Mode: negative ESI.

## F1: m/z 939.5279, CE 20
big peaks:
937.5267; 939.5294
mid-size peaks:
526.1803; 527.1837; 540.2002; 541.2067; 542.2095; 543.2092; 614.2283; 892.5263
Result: Not annotated. Retention 318 s.

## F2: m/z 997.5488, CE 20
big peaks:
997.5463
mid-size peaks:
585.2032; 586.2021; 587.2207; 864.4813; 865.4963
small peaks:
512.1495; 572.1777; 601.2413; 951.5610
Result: Unassigned. Retention 324 s.

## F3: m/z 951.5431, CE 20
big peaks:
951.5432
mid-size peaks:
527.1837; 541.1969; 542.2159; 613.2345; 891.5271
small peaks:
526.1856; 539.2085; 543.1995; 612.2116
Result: Unknown. Retention 317 s.

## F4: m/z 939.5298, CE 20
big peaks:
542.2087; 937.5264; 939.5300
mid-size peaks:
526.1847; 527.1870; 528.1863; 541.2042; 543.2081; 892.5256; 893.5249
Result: Not annotated. Retention 314 s.

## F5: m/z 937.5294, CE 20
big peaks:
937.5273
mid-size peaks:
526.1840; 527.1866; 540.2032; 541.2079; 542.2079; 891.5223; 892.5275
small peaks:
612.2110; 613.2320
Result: No confident match or formula. Retention 319 s.

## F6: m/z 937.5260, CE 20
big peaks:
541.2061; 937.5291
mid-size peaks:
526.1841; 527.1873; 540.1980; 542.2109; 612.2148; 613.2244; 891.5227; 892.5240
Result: Not annotated. Retention 318 s.

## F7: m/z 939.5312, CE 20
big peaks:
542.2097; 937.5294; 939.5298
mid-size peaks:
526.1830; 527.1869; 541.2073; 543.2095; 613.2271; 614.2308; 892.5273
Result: Unknown. Retention 314 s.

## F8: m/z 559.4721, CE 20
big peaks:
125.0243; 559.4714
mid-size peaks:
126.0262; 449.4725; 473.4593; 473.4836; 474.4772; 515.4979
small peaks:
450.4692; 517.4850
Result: C36H63O4-; most likely C36H64O4 as [M-H]-. No structure assigned. Retention 327 s.
Fragment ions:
559.4714 = precursor
125.0243 = C6H5O3-
Chance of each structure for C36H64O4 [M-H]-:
CCCCCCCCCCCCCCCCCCCCCCCCCCCCCC(=O)c1c(O)cc(O)cc1O (in silico): 19%
none of these: 81%

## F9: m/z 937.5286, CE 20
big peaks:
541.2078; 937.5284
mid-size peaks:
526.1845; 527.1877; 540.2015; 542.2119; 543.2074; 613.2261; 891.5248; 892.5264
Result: Unassigned. Retention 313 s.

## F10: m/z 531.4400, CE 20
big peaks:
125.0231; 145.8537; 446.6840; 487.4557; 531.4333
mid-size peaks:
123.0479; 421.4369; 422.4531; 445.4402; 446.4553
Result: No confident match or formula. Retention 300 s.

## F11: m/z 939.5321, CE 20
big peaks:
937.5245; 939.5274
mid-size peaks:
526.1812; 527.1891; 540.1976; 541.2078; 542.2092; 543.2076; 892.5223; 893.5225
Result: No annotation. Retention 319 s.

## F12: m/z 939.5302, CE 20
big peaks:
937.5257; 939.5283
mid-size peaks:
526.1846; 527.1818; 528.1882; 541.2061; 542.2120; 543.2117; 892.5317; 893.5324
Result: Unassigned. Retention 320 s.

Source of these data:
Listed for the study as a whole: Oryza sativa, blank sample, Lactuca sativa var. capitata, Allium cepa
Acquired on: Waters Xevo G2 Q-Tof
Run details: tissue: leaf, stem base; growth med: soil (promix and vermiculite); cultivar: Okayama saradana; organism: Lactuca sativa var. capitata
Title: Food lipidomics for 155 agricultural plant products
